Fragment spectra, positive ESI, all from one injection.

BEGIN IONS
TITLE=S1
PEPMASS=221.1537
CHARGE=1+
107.0855 31 C8H11+
119.0856 28 C9H11+
131.0855 23
133.1013 20
135.1169 52 C10H15+ (loss of C4H6O2)
149.0962 68 C10H13O+ (loss of C4H8O)
161.1326 42 C12H17+ (loss of C2H4O2)
175.1482 29 C13H19+ (loss of CH2O2)
203.1432 21 C14H19O+ (loss of H2O)
221.1536 100 C14H21O2+ precursor
END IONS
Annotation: Composition C14H21O2+; not identified further. Estimated probability 1.00. Observed at 2.7 min.

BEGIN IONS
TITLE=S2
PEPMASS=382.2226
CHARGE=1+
137.0598 40 C8H9O2+
161.0596 17 C10H9O2+
229.1587 16 C16H21O+
283.1689 25 C19H23O2+ (loss of CH9NO4)
285.1845 25 C19H25O2+ (loss of CH7NO4)
301.1790 61 C19H25O3+ (loss of CH7NO3)
303.1947 100 C19H27O3+ (loss of CH5NO3)
329.1749 28 C20H25O4+ (loss of 2 H2O + NH3)
347.1853 45 C20H27O5+ (loss of H2O + NH3)
365.1968 21 C20H29O6+ (loss of NH3)
END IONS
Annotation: Likely formula C20H28O6 ([M+NH4]+, ion C20H32NO6+). Estimated probability 0.97. Observed at 2.7 min.

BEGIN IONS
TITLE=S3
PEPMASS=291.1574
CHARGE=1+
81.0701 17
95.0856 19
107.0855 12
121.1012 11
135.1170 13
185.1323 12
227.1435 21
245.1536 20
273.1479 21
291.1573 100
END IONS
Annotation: No confident match or formula. Observed at 2.7 min.

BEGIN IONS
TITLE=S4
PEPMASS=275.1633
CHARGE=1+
81.0700 21 C6H9+
95.0856 26 C7H11+
107.0856 22 C8H11+
119.0856 26 C9H11+
133.1013 22
147.0805 24 C10H11O+
161.0963 22 C11H13O+
229.1591 34 C16H21O+ (loss of CH2O2)
257.1538 49 C17H21O2+ (loss of H2O)
275.1645 100 C17H23O3+ precursor
END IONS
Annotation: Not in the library, but it fragments like 3,8,12,16-tetramethyl-7,18-dioxatricyclo[13.3.0.06,8]octadeca-2,11,15-trien-17-one (CC1=CCCC2(C)OC2CCC(C)=CC2OC(=O)C(C)=C2CC1) offset by -42.0470 = -C3H6. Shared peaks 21, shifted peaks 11. Formula C17H22O3, [M+H]+. Treat the relationship as a lead only. Observed at 2.7 min.

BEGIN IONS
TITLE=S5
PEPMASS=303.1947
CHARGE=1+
81.0701 34 C6H9+
95.0856 37 C7H11+
107.0855 34 C8H11+
109.1013 32 C8H13+
121.1012 33
133.1011 31
241.1591 49 C17H21O+ (loss of C2H6O2)
257.1898 31 C18H25O+ (loss of CH2O2)
285.1843 60 C19H25O2+ (loss of H2O)
303.1951 100 C19H27O3+ precursor
END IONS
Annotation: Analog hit: 3,8,12,16-tetramethyl-7,18-dioxatricyclo[13.3.0.06,8]octadeca-2,11,15-trien-17-one | CC1=CCCC2(C)OC2CCC(C)=CC2OC(=O)C(C)=C2CC1 | [M+H]+ | delta -14.0157 | -CH2. 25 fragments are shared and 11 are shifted. Ion C19H27O3+, neutral C19H26O3. Reads as one CH2 fewer (demethylated form or lower homolog). The scaffold is a hypothesis. Co-elutes with S2, which gives this ion as a fragment: possibly formed in the source. Observed at 2.8 min.

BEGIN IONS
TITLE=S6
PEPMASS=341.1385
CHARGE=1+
137.0598 100 C8H9O2+
175.0755 11 C11H11O2+
187.0754 25 C12H11O2+
189.0911 13 C12H13O2+
217.0861 12 C13H13O3+
270.0883 18 C16H14O4+•
271.0963 15 C16H15O4+ (loss of C4H6O)
291.1012 30 C19H15O3+ (loss of CH6O2)
323.1261 20
341.1383 12 C20H21O5+ precursor
END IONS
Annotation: Composition C20H21O5+; not identified further. Estimated probability 1.00. Observed at 2.8 min.

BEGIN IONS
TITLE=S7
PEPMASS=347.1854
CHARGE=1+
159.0805 11 C11H11O+
161.0598 12 C10H9O2+
201.0911 100 C13H13O2+
213.0914 9 C14H13O2+
227.1070 11 C15H15O2+
265.1586 8 C19H21O+ (loss of CH6O4)
283.1685 24 C19H23O2+ (loss of CH2O2 + H2O)
301.1787 11 C19H25O3+ (loss of CH2O2)
329.1744 66 C20H25O4+ (loss of H2O)
347.1824 20 C20H27O5+ precursor
END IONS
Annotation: Composition C20H27O5+; not identified further. Estimated probability 1.00. Observed at 2.8 min.

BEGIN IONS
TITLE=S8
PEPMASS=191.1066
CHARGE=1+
93.0699 12 C7H9+ (loss of C5H6O2)
107.0856 9 C8H11+ (loss of C4H4O2)
119.0856 8 C9H11+ (loss of C3H4O2)
121.1012 11
135.0805 14 C9H11O+ (loss of C3H4O)
135.1169 5 C10H15+ (loss of C2O2)
145.1013 15
163.1118 100 C11H15O+ (loss of CO)
164.1152 6
191.1067 15 C12H15O2+ precursor
END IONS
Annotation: Composition C12H15O2+; not identified further. Estimated probability 1.00. Observed at 2.8 min.

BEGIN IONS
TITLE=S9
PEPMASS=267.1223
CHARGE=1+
71.0495 50 C4H7O+
81.0701 6 C6H9+
85.0649 6 C5H9O+
107.0856 7 C8H11+
121.1012 7
147.0442 100 C9H7O2+
179.0704 15 C10H11O3+ (loss of C4H8O2)
203.1431 8
231.1386 7
249.1460 9
END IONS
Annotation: Composition C14H19O5+; not identified further. Estimated probability 0.98. Observed at 2.8 min.

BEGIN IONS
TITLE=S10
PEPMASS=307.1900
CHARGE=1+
95.0856 69 C7H11+
119.0857 59 C9H11+
197.0961 71
243.1379 76 C16H19O2+ (loss of C2H8O2)
243.1743 80 C17H23O+ (loss of CH2O2 + H2O)
255.1381 66 C17H19O2+ (loss of CH8O2)
261.1848 63 C17H25O2+ (loss of CH2O2)
289.1432 65
289.1795 93 C18H25O3+ (loss of H2O)
307.1895 100 C18H27O4+ precursor
END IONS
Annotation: Likely formula C18H26O4 ([M+H]+, ion C18H27O4+). Estimated probability 0.72. Observed at 2.8 min.

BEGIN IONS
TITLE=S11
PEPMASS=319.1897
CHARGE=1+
81.0700 32 C6H9+
95.0855 34 C7H11+
107.0856 29 C8H11+
109.1012 28 C8H13+
133.1012 27
255.1745 44 C18H23O+ (loss of CH2O2 + H2O)
273.1847 49 C18H25O2+ (loss of CH2O2)
283.1688 35 C19H23O2+ (loss of 2 H2O)
301.1790 56 C19H25O3+ (loss of H2O)
319.1896 100 C19H27O4+ precursor
END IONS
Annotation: Composition C19H27O4+; not identified further. Estimated probability 1.00. Observed at 2.8 min.

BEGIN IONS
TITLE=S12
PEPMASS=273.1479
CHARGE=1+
81.0701 38 C6H9+
93.0700 43 C7H9+
95.0856 51 C7H11+
145.1012 40
153.0911 50 C9H13O2+
197.0962 89 C14H13O+ (loss of C3H8O2)
209.1534 70
227.1436 85 C16H19O+ (loss of CH2O2)
227.1791 56
273.1496 100 C17H21O3+ precursor
END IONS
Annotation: Composition C17H21O3+; not identified further. Estimated probability 1.00. Observed at 2.8 min.

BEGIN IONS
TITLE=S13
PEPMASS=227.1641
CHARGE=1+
67.0546 18 C5H7+
69.0702 38 C5H9+
81.0701 37 C6H9+
93.0699 43 C7H9+
95.0855 20 C7H11+
107.0856 41 C8H11+
121.1013 20
149.1326 100 C11H17+ (loss of C2H6O3)
177.1275 18 C12H17O+ (loss of CH6O2)
181.1221 17 C11H17O2+ (loss of C2H6O)
END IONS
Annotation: Likely formula C13H22O3 ([M+H]+, ion C13H23O3+). Estimated probability 0.74. Observed at 2.8 min.

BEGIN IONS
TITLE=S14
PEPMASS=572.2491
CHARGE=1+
131.0492 8 C9H7O+
137.0598 100 C8H9O2+
161.0598 21 C10H9O2+
163.0754 9 C10H11O2+
175.0755 10 C11H11O2+
187.0754 24 C12H11O2+
247.0965 12 C14H15O4+
285.1117 12 C17H17O4+
365.1386 24 C22H21O5+
383.1491 29 C22H23O6+
END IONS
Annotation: Likely formula C30H34O10 ([M+NH4]+, ion C30H38NO10+). Estimated probability 0.99. Observed at 2.8 min.

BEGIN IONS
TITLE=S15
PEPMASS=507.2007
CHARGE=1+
131.0492 13 C9H7O+
137.0598 100 C8H9O2+
151.0754 8 C9H11O2+
153.0547 9 C8H9O3+
161.0598 15 C10H9O2+
163.0755 15 C10H11O2+
175.0755 20 C11H11O2+
187.0754 24 C12H11O2+
253.0858 10 C16H13O3+
285.1118 27 C17H17O4+
END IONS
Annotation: Likely formula C29H30O8 ([M+H]+, ion C29H31O8+). Estimated probability 0.92. Observed at 2.8 min.

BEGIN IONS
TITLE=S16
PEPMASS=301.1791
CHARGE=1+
85.0649 39 C5H9O+
95.0855 33 C7H11+
109.1012 26 C8H13+
133.1012 26
147.1169 43
199.1482 26 C15H19+
225.1274 30 C16H17O+ (loss of C3H8O2)
255.2106 85
283.1690 100 C19H23O2+ (loss of H2O)
301.1799 38 C19H25O3+ precursor
END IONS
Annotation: Composition C19H25O3+; not identified further. Estimated probability 1.00. Observed at 2.9 min.

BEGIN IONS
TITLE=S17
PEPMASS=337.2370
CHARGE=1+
95.0855 59 C7H11+
107.0855 41 C8H11+
109.1012 39 C8H13+
115.0754 44
121.1011 49
147.1168 58
149.1326 41 C11H17+
255.2104 48
273.2208 60 C19H29O+ (loss of CH2O2 + H2O)
291.2312 100 C19H31O2+ (loss of CH2O2)
END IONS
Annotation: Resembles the [M+H-H2O]+ spectrum of a known compound (CC(=CCO)CCC1C(C)(O)CCC2C(C)(C(=O)O)CCCC12C, m/z 321.2424); the precursor differs by +O. 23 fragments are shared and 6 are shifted. Ion formula C20H33O4+. The link is tentative. Observed at 2.9 min.

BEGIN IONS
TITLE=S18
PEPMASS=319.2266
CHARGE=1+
95.0855 65 C7H11+
109.1012 49 C8H13+
147.1169 63
175.1482 61 C13H19+
193.1223 54 C12H17O2+
221.1537 73 C14H21O2+ (loss of C6H10O)
255.2107 100 C19H27+ (loss of CH2O2 + H2O)
273.2211 85 C19H29O+ (loss of CH2O2)
301.2158 64 C20H29O2+ (loss of H2O)
319.2271 70 C20H31O3+ precursor
END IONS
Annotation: Composition C20H31O3+; not identified further. Estimated probability 1.00. Observed at 2.9 min.

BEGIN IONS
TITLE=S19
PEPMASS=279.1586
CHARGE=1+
69.0338 21 C4H5O+
81.0701 9 C6H9+
93.0699 9 C7H9+
95.0856 11 C7H11+
119.0857 10 C9H11+
125.0962 100 C8H13O+
233.1537 9 C15H21O2+ (loss of CH2O2)
261.1480 9 C16H21O3+ (loss of H2O)
261.1842 9
279.1574 17 C16H23O4+ precursor
END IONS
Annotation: Likely formula C16H22O4 ([M+H]+, ion C16H23O4+). Estimated probability 0.89. Observed at 2.9 min.

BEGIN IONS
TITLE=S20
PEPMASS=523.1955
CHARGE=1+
137.0598 100 C8H9O2+
151.0755 22 C9H11O2+
161.0599 8 C10H9O2+
221.0598 9 C15H9O2+
225.0912 6 C15H13O2+
253.0859 11 C16H13O3+
267.1017 8 C17H15O3+
285.1118 43 C17H17O4+
303.1013 10 C20H15O3+
335.1275 7 C21H19O4+
END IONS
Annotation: Likely formula C29H30O9 ([M+H]+, ion C29H31O9+). Estimated probability 0.94. Observed at 2.9 min.

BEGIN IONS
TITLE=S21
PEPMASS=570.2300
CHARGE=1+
137.0598 100 C8H9O2+
151.0755 26 C9H11O2+
161.0600 9 C10H9O2+
253.0860 11 C16H13O3+
285.1119 58 C17H17O4+
303.1013 12 C20H15O3+
335.1279 9 C21H19O4+
353.1393 10 C21H21O5+
477.1913 12 C28H29O7+ (loss of C2H7NO3)
523.1964 15 C29H31O9+ (loss of CH5NO)
END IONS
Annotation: Likely formula C30H32O10 ([M+NH4]+, ion C30H36NO10+). Estimated probability 0.99. Observed at 2.9 min.

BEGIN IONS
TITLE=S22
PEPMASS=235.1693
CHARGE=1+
93.0699 38 C7H9+
107.0856 47 C8H11+
119.0856 62 C9H11+
121.1012 40
142.1228 46
153.0911 51 C9H13O2+ (loss of C6H10)
165.0912 47 C10H13O2+ (loss of C5H10)
175.1481 76 C13H19+ (loss of C2H4O2)
217.1587 38 C15H21O+ (loss of H2O)
235.1697 100 C15H23O2+ precursor
END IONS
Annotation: Composition C15H23O2+; not identified further. Estimated probability 1.00. Observed at 2.9 min.

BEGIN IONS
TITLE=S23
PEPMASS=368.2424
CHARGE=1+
107.0855 64 C8H11+
137.0962 41 C9H13O+
167.1068 100 C10H15O2+
285.1845 59 C19H25O2+ (loss of CH9NO3)
286.1877 30
287.1640 39 C18H23O3+ (loss of C2H11NO2)
287.2001 59 C19H27O2+ (loss of CH7NO3)
303.1943 30 C19H27O3+ (loss of CH7NO2)
333.1690 30
333.2063 34 C20H29O4+ (loss of H2O + NH3)
END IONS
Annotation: Likely formula C20H30O5 ([M+NH4]+, ion C20H34NO5+). Estimated probability 0.99. Observed at 2.9 min.

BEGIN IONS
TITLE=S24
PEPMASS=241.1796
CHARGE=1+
69.0703 47 C5H9+
81.0701 74 C6H9+
93.0699 46 C7H9+
95.0856 80 C7H11+
107.0857 51 C8H11+
121.1012 58
139.1117 48
147.1170 52
187.1481 46 C14H19+ (loss of 3 H2O)
223.1693 100 C14H23O2+ (loss of H2O)
END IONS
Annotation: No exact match. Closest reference: FA 18:2;O3 ([M+H-H2O]+ 311.2217), shifted by -70.0419 (-C4H6O). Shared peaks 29, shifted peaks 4. Ion formula C14H25O3+. The scaffold is a hypothesis. Observed at 2.9 min.

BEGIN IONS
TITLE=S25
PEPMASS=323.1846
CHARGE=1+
81.0701 42 C6H9+
95.0855 35 C7H11+
107.0855 43 C8H11+
121.1012 38
243.1378 38 C16H19O2+ (loss of C2H8O3)
259.1692 49 C17H23O2+ (loss of CH2O2 + H2O)
261.1483 100 C16H21O3+ (loss of C2H6O2)
305.1739 47 C18H25O4+ (loss of H2O)
307.1541 37 C17H23O5+ (loss of CH4)
323.1837 51 C18H27O5+ precursor
END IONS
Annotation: Likely formula C18H26O5 ([M+H]+, ion C18H27O5+). Estimated probability 0.74. Observed at 2.9 min.

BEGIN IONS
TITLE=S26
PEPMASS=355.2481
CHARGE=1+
95.0856 70 C7H11+
121.1013 59
147.1170 71
149.1327 59 C11H17+
221.1539 72 C14H21O2+
255.2107 66 C19H27+
259.1189 73
273.2211 57 C19H29O+ (loss of CH6O4)
291.2313 100 C19H31O2+ (loss of CH2O2 + H2O)
305.0699 72
END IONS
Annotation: Likely formula C20H34O5 ([M+H]+, ion C20H35O5+). Estimated probability 0.91. Observed at 2.9 min.

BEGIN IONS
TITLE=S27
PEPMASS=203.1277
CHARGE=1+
55.0547 22 C4H7+
67.0546 9 C5H7+
79.0545 9 C6H7+
83.0857 25 C6H11+
97.1013 89 C7H13+
107.0856 33 C8H11+ (loss of C2H8O4)
125.0962 100 C8H13O+ (loss of C2H6O3)
135.0805 20 C9H11O+ (loss of CH8O3)
153.0912 13 C9H13O2+ (loss of CH6O2)
203.1275 25 C10H19O4+ precursor
END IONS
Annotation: Likely formula C10H18O4 ([M+H]+, ion C10H19O4+). Estimated probability 0.98. Observed at 2.9 min.
Chance of each structure for C10H18O4 [M+H]+: 0.58 COC(=O)CCCCCCCC(=O)O; 0.09 Sebacic acid, O=C(O)CCCCCCCCC(=O)O; 0.33 not listed

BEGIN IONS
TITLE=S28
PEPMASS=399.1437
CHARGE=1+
137.0598 100 C8H9O2+
161.0598 84 C10H9O2+
185.0959 8 C13H13O+
187.0759 10 C12H11O2+
198.0675 8
199.0755 15 C13H11O2+
213.0913 18 C14H13O2+
257.0808 15 C15H13O4+
335.1278 12 C21H19O4+ (loss of CH2O2 + H2O)
353.1381 12 C21H21O5+ (loss of CH2O2)
END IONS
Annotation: Composition C22H23O7+; not identified further. Estimated probability 0.99. Observed at 3.0 min.

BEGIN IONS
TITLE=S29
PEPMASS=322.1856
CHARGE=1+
55.0547 13 C4H7+
59.0496 30 C3H7O+
69.0338 62 C4H5O+
83.0493 55 C5H7O+
87.0442 33 C4H7O2+
101.0598 100 C5H9O2+
115.0754 46 C6H11O2+
119.0704 41 C5H11O3+
169.0861 15 C9H13O3+
201.1120 13 C10H17O4+
END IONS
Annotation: Likely formula C14H24O7 ([M+NH4]+, ion C14H28NO7+). Estimated probability 0.99. Observed at 3.0 min.
Chance of each structure for C14H24O7 [M+NH4]+: 0.14 COC(=O)CC(C)OC(=O)CC(C)OC(=O)CC(C)OC; 0.03 CCC(CC(=O)OC(C)CC(=O)OC)OC(=O)CC(C)O (in silico); 0.83 not listed

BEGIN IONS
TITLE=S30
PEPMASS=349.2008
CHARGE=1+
107.0855 34 C8H11+
109.1012 27 C8H13+
243.1743 28 C17H23O+
257.1899 71 C18H25O+ (loss of C2H4O4)
267.1741 74 C19H23O+ (loss of CH6O4)
285.1844 100 C19H25O2+ (loss of CH2O2 + H2O)
303.1946 93 C19H27O3+ (loss of CH2O2)
313.1785 33 C20H25O3+ (loss of 2 H2O)
331.1898 83 C20H27O4+ (loss of H2O)
349.2004 97 C20H29O5+ precursor
END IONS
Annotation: Composition C20H29O5+; not identified further. Estimated probability 1.00. Observed at 3.0 min.

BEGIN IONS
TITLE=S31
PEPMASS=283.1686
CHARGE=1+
81.0700 16 C6H9+
85.0649 49 C5H9O+
95.0855 18 C7H11+
159.0804 17 C11H11O+
201.1276 19 C14H17O+ (loss of C5H6O)
219.1383 22 C14H19O2+ (loss of C5H4)
229.1223 15 C15H17O2+ (loss of C4H6)
247.1311 14
265.1628 12
283.1704 100 C19H23O2+ precursor
END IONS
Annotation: Composition C19H23O2+; not identified further. Estimated probability 0.99. Observed at 3.0 min.

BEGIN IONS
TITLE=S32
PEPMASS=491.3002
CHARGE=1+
55.0548 45 C4H7+
83.0857 95 C6H11+
95.0857 39 C7H11+
107.0855 42 C8H11+
109.1013 40 C8H13+
137.0599 40 C8H9O2+
189.0913 44 C12H13O2+
201.1277 41 C14H17O+
373.2378 95 C23H33O4+
455.2804 100 C28H39O5+ (loss of 2 H2O)
END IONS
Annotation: Composition C28H43O7+; not identified further. Estimated probability 0.96. Observed at 3.0 min.
Chance of each structure for C28H42O7 [M+H]+: 0.13 Hemibrevetoxin B, C=CC=CCCC1OC2CCC3(C)OC4C(O)CC(CC(=C)C=O)OC4CC3OC2CCC1(C)O; 0.87 not listed

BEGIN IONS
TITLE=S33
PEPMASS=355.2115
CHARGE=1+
81.0701 25 C6H9+
95.0855 27 C7H11+
107.0856 24 C8H11+
137.0598 28 C8H9O2+
151.0392 36 C8H7O3+
255.1743 49 C18H23O+
273.1847 100 C18H25O2+ (loss of CH6O4)
291.1952 38 C18H27O3+ (loss of CH2O2 + H2O)
301.1797 81 C19H25O3+ (loss of 3 H2O)
319.1906 96 C19H27O4+ (loss of 2 H2O)
END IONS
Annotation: Composition C19H31O6+; not identified further. This ion alone may not settle the call. Estimated probability 0.94. Observed at 3.0 min.

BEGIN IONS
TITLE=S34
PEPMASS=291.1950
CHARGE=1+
81.0700 61 C6H9+
95.0856 72 C7H11+
121.1012 57
145.1012 47
227.1796 72 C17H23+ (loss of CH2O2 + H2O)
245.1535 58 C16H21O2+ (loss of C2H6O)
245.1901 61 C17H25O+ (loss of CH2O2)
273.1484 59
273.1847 81 C18H25O2+ (loss of H2O)
291.1949 100 C18H27O3+ precursor
END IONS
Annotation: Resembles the [M+H-H2O]+ spectrum of 12,15-dihydroxy-7-methyl-8-oxabicyclo[11.3.0]hexadeca-2,10-dien-9-one (CC1CCCC=CC2CC(O)CC2C(O)C=CC(=O)O1, m/z 263.1642); the precursor differs by +C2H4. (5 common, 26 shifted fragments) That gives C18H27O3+. Treat the relationship as a lead only. Possibly an in-source product of S33. Observed at 3.0 min.

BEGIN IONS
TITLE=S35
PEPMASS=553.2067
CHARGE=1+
131.0492 8 C9H7O+
137.0598 100 C8H9O2+
151.0391 74 C8H7O3+
161.0598 10 C10H9O2+
165.0547 13 C9H9O3+
175.0754 11 C11H11O2+
178.0625 17 C10H10O3+•
195.0654 10 C10H11O4+
233.0808 9 C13H13O4+
297.1116 11 C18H17O4+
END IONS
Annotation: Likely formula C30H32O10 ([M+H]+, ion C30H33O10+). Estimated probability 0.96. Observed at 3.0 min.

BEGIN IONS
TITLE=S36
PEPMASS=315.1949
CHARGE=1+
67.0546 22 C5H7+
81.0700 45 C6H9+
95.0855 47 C7H11+
99.0804 26 C6H11O+
109.1012 28 C8H13+
211.1118 30 C15H15O+
269.1894 40 C19H25O+ (loss of CH2O2)
279.2314 56
297.1841 100 C20H25O2+ (loss of H2O)
315.1959 44 C20H27O3+ precursor
END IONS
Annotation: Composition C20H27O3+; not identified further. Estimated probability 0.99. Observed at 3.0 min.

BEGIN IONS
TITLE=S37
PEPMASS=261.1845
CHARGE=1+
81.0700 100 C6H9+
95.0855 23 C7H11+
107.0856 39 C8H11+
119.0856 19 C9H11+
121.1012 20
133.1012 21
159.1170 35
215.1796 95 C16H23+ (loss of CH2O2)
243.1748 19 C17H23O+ (loss of H2O)
261.1848 56 C17H25O2+ precursor
END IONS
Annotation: Composition C17H25O2+; not identified further. Estimated probability 1.00. Observed at 3.0 min.

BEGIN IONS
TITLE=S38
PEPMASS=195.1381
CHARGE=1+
81.0701 55 C6H9+
89.0597 51
93.0699 100 C7H9+
95.0856 93 C7H11+
119.0856 96 C9H11+ (loss of C3H8O2)
135.0441 94
135.1168 80 C10H15+ (loss of C2H4O2)
137.0962 72 C9H13O+ (loss of C3H6O)
159.1171 78
177.0547 87
END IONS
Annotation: Composition C12H19O2+; not identified further. Estimated probability 1.00. Observed at 3.0 min.

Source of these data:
Source given for the study: environmental samples
Instrument: Q Exactive
Preparation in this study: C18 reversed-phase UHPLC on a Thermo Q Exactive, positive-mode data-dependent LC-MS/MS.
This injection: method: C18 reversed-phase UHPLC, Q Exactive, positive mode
Project: EMP 500 Metabolomics
